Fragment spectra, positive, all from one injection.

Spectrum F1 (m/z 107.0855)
91.0542 : 999 C7H7+ (CH4 lost)
79.0543 : 877 C6H7+ (C2H4 lost)
107.0854 : 849 C8H11+ (precursor)
105.0699 : 414
97.0075 : 317
53.0391 : 195 C4H5+ (C4H6 lost)
95.0492 : 149
65.0390 : 131 C5H5+ (C3H6 lost)
67.0545 : 93 C5H7+ (C3H4 lost)
71.9296 : 81
Call: Composition C8H11+; not identified further. Retention time: 0.8 min.

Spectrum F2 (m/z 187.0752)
187.0753 : 999 C12H11O2+ (precursor)
159.0806 : 429 C11H11O+ (CO lost)
131.0857 : 303 C10H11+ (C2O2 lost)
141.0698 : 260 C11H9+ (CH2O2 lost)
146.0601 : 257
169.0645 : 189 C12H9O+ (H2O lost)
91.0542 : 85 C7H7+ (C5H4O2 lost)
158.0735 : 84 C11H10O+•
88.0213 : 82
144.0566 : 79 C10H8O+•
Call: Composition C12H11O2+; not identified further. Retention time: 1.0 min.

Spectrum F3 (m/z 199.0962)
167.0705 : 999 C9H11O3+ (CH4O lost)
74.0967 : 458
121.0646 : 282 C8H9O+ (C2H6O3 lost)
139.0751 : 125 C8H11O2+ (C2H4O2 lost)
123.0802 : 72 C8H11O+ (C2H4O3 lost)
93.0695 : 70 C7H9+ (C3H6O4 lost)
122.0872 : 60
65.0819 : 52
Call: Composition C10H15O4+; not identified further. Retention time: 1.1 min.
Candidates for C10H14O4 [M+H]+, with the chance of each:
2-methoxycarbonyl-1-methylcyclohex-2-ene-1-carboxylic acid, COC(=O)C1=CCCCC1(C)C(=O)O: 0.09
COC(=O)C=C1C(=O)OC(C)(C)C1C: 0.06
4-methoxy-2-oxobicyclo[2.2.2]octane-1-carboxylic acid, COC12CCC(C(=O)O)(CC1)C(=O)C2: 0.04
other: 0.81

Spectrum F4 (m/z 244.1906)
244.1907 : 999 C13H26NO3+ (precursor)
226.1799 : 410 C13H24NO2+ (H2O lost)
166.1588 : 195 C11H20N+ (C2H6O3 lost)
130.0858 : 67 C6H12NO2+ (C7H14O lost)
208.1700 : 65 C13H22NO+ (2 H2O lost)
219.0685 : 59
58.0656 : 55 C3H8N+ (C10H18O3 lost)
Call: Composition C13H26NO3+; not identified further. Retention time: 1.8 min.

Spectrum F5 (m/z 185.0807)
153.0547 : 999 C8H9O3+ (CH4O lost)
185.0806 : 393 C9H13O4+ (precursor)
125.0596 : 389 C7H9O2+ (C2H4O2 lost)
154.0626 : 274 C8H10O3+•
110.0361 : 77
170.0573 : 37
139.0392 : 29 C7H7O3+ (C2H6O lost)
84.9598 : 24
Call: [M+H]+ of 3,4,5-Trimethoxyphenol (C9H12O4); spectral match. COc1cc(O)cc(OC)c1OC. Retention time: 1.9 min.

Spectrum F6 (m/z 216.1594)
198.1487 : 999 C11H20NO2+ (H2O lost)
86.0601 : 455 C4H8NO+ (C7H14O2 lost)
157.0259 : 299
216.1588 : 272 C11H22NO3+ (precursor)
87.0443 : 266 C4H7O2+ (C7H15NO lost)
130.1225 : 147 C7H16NO+ (C4H6O2 lost)
95.0854 : 39
98.0599 : 39
186.2332 : 26
84.9598 : 23
Call: C11H22NO3+; most likely C11H21NO3 as [M+H]+. No structure assigned. Class: Carboxylic acids and derivatives. Retention time: 2.2 min.

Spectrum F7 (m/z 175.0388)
91.0542 : 999 C7H7+ (C3O3 lost)
119.0492 : 792 C8H7O+ (C2O2 lost)
147.0439 : 522 C9H7O2+ (CO lost)
175.0391 : 244 C10H7O3+ (precursor)
151.9376 : 89
119.0856 : 56
148.1538 : 49
87.1073 : 46
63.8973 : 44
Call: Composition C10H7O3+; not identified further. Possibly formed in the source. Retention time: 2.2 min.

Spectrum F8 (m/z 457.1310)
295.0783 : 999 C12H16NaO7+ (C6H10O5 lost)
457.1310 : 599 C18H26NaO12+ (precursor)
263.0521 : 122 C11H12NaO6+ (C7H14O6 lost)
279.0839 : 116 C12H16NaO6+ (C6H10O6 lost)
296.0807 : 38
Call: C18H26NaO12+; most likely C18H26O12 as [M+Na]+. No structure assigned. Class: Prenol lipids. Retention time: 2.3 min.
Candidates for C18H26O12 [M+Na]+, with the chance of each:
COC(=O)CC1C(C(=O)OC)=COC(OC2OC(CO)C(O)C(O)C2O)C1=CCO: 0.40
other: 0.60

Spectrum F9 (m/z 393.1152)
393.1155 : 999 C17H22NaO9+ (precursor)
185.0420 : 159 C6H10NaO5+
231.0627 : 132 C11H12NaO4+ (C6H10O5 lost)
230.0544 : 16
115.9138 : 11
300.1019 : 11
96.0097 : 10
Call: C17H22NaO9+; most likely C17H22O9 as [M+Na]+. No structure assigned. Retention time: 2.5 min.

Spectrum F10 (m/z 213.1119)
167.0702 : 999 C9H11O3+ (C2H6O lost)
107.0491 : 385 C7H7O+ (C4H10O3 lost)
163.0753 : 299 C10H11O2+ (CH6O2 lost)
195.1016 : 160 C11H15O3+ (H2O lost)
135.0803 : 149 C9H11O+ (C2H6O3 lost)
88.0756 : 38
213.1124 : 33 C11H17O4+ (precursor)
180.0782 : 33
Call: Composition C11H17O4+; not identified further. Retention time: 2.5 min.

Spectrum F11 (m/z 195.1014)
107.0491 : 999 C7H7O+ (C4H8O2 lost)
163.0752 : 637 C10H11O2+ (CH4O lost)
195.1014 : 604 C11H15O3+ (precursor)
167.0702 : 455 C9H11O3+ (C2H4 lost)
135.0803 : 336 C9H11O+ (C2H4O2 lost)
135.0439 : 323 C8H7O2+ (C3H8O lost)
180.0781 : 135 C10H12O3+•
58.0655 : 99
105.0696 : 78 C8H9+ (C3H6O3 lost)
103.0540 : 67 C8H7+ (C3H8O3 lost)
Call: Composition C11H15O3+; not identified further. Co-elutes with F10, which gives this ion as a fragment: possibly formed in the source. Retention time: 2.5 min.

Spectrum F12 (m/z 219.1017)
219.1008 : 999 C13H15O3+ (precursor)
189.0912 : 917 C12H13O2+ (CH2O lost)
201.0907 : 407 C13H13O2+ (H2O lost)
159.0803 : 390 C11H11O+ (C2H4O2 lost)
174.0675 : 323 C11H10O2+•
131.0852 : 134 C10H11+ (C3H4O3 lost)
157.0647 : 107 C11H9O+ (C2H6O2 lost)
141.0698 : 104 C11H9+ (C2H6O3 lost)
73.0023 : 67
Call: Composition C13H15O3+; not identified further. Retention time: 2.5 min.

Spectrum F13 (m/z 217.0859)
217.0856 : 999 C13H13O3+ (precursor)
156.0567 : 343 C11H8O+•
184.0520 : 152 C12H8O2+•
202.0628 : 143 C12H10O3+•
157.0262 : 135
171.9391 : 72
215.0907 : 66
79.9102 : 59
Call: Composition C13H13O3+; not identified further. Retention time: 2.6 min.
Candidates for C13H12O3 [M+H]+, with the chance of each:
COc1ccc2ccccc(=O)c2c1OC (in silico): 0.14
other: 0.86

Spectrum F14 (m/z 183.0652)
123.0440 : 999 C7H7O2+ (C2H4O2 lost)
95.0492 : 909 C6H7O+ (C3H4O3 lost)
140.0462 : 302 C7H8O3+•
155.0703 : 254 C8H11O3+ (CO lost)
53.0392 : 47 C4H5+ (C5H6O4 lost)
183.0660 : 43 C9H11O4+ (precursor)
158.8180 : 32
85.9494 : 28
59.0407 : 26
Call: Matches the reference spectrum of Syringaldehyde. Formula C9H10O4, ion [M+H]+, structure c1(O)c(OC)cc(C=O)cc1OC. Retention time: 2.7 min.

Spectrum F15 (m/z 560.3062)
398.2536 : 999 C21H36NO6+ (C6H10O5 lost)
380.2429 : 414 C21H34NO5+ (C6H12O6 lost)
132.0655 : 409 C5H10NO3+
85.0284 : 340 C4H5O2+
60.0448 : 271 C2H6NO+
560.3062 : 170 C27H46NO11+ (precursor)
362.2324 : 163 C21H32NO4+ (C6H14O7 lost)
91.0543 : 157 C7H7+
326.2095 : 151 C18H30O5+•
296.2002 : 136 C20H26NO+
Call: C27H46NO11+; most likely C27H45NO11 as [M+H]+. No structure assigned. Retention time: 2.8 min.
Candidates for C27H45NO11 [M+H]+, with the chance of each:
OCC1NC(C(O)CCCCCCC(O)C(O)Cc2ccccc2)C(OC2OC(CO)C(O)C(O)C2O)C1O (in silico): 0.07
OCC1NC(C(O)CCCCCCC(O)C(O)Cc2ccccc2)C(O)C1OC1OC(CO)C(O)C(O)C1O (in silico): 0.04
other: 0.89

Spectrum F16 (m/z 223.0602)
195.0651 : 999 C10H11O4+ (CO lost)
167.0700 : 339 C9H11O3+ (C2O2 lost)
223.0606 : 278 C11H11O5+ (precursor)
135.0437 : 178 C8H7O2+ (C3H4O3 lost)
153.0544 : 78 C8H9O3+ (C3H2O2 lost)
107.0491 : 47 C7H7O+ (C4H4O4 lost)
181.0500 : 35
208.0368 : 35
152.0468 : 30
163.0394 : 28
Call: Composition C11H11O5+; not identified further. Retention time: 2.9 min.

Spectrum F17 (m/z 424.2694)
424.2693 : 999 C23H38NO6+ (precursor)
94.0652 : 311 C6H8N+
91.0542 : 223 C7H7+
310.2162 : 162 C21H28NO+ (C2H10O5 lost)
208.1697 : 136 C13H22NO+
328.2274 : 135 C21H30NO2+ (C2H8O4 lost)
346.2365 : 83
226.1803 : 79 C13H24NO2+ (C10H14O4 lost)
105.0701 : 77 C8H9+
406.2574 : 69 C23H36NO5+ (H2O lost)
Call: C23H38NO6+; most likely C23H37NO6 as [M+H]+. No structure assigned. Retention time: 2.9 min.

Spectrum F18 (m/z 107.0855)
107.0856 : 999 C8H11+ (precursor)
91.0543 : 977 C7H7+ (CH4 lost)
105.0699 : 412
79.0544 : 245 C6H7+ (C2H4 lost)
65.0390 : 118 C5H5+ (C3H6 lost)
97.0078 : 43
95.0491 : 40
67.0545 : 36
53.0391 : 29
92.0622 : 27
Call: Composition C8H11+; not identified further. Retention time: 2.9 min.

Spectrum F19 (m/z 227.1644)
125.0964 : 999 C8H13O+ (C5H10O2 lost)
97.1011 : 605 C7H13+ (C6H10O3 lost)
189.1119 : 269
83.0855 : 203 C6H11+ (C7H12O3 lost)
67.0546 : 156 C5H7+ (C8H16O3 lost)
171.1021 : 154 C9H15O3+ (C4H8 lost)
107.0854 : 146 C8H11+ (C5H12O3 lost)
91.9123 : 143
55.0547 : 115 C4H7+ (C9H16O3 lost)
99.8604 : 107
Call: Composition C13H23O3+; not identified further. Retention time: 3.0 min.

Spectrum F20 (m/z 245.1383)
125.0962 : 999 C8H13O+ (C4H8O4 lost)
97.1011 : 986 C7H13+ (C5H8O5 lost)
189.1121 : 761 C9H17O4+ (C3H4O lost)
245.1388 : 598 C12H21O5+ (precursor)
107.0857 : 237 C8H11+ (C4H10O5 lost)
83.0857 : 227 C6H11+ (C6H10O5 lost)
171.1022 : 138 C9H15O3+ (C3H6O2 lost)
57.0340 : 125 C3H5O+ (C9H16O4 lost)
135.0804 : 109 C9H11O+ (C3H10O4 lost)
55.0547 : 93 C4H7+ (C8H14O5 lost)
Call: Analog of Diethyl 2-methyl-3-oxosuccinate (CCOC(=O)C(=O)C(C)C(=O)OCC); mass difference +42.0470, +C3H6. Ion C12H21O5+, neutral C12H20O5. The link is tentative. Retention time: 3.0 min.

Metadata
Species: Mus musculus
MS platform: Q Exactive
Preparation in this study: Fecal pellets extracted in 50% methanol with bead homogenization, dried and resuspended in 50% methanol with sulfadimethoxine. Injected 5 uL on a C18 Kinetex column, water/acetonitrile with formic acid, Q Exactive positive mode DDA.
Material: feces
Treatment: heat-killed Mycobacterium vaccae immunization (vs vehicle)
Strain: C57BL/6N
Method: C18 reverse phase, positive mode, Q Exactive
Setting: chronic disruption of rhythms
Social defeat: SHC
Time: day -1
Latitude and longitude as deposited: 40.10 N, 107.25 W
Data set: ONR Primary - Stool
MassIVE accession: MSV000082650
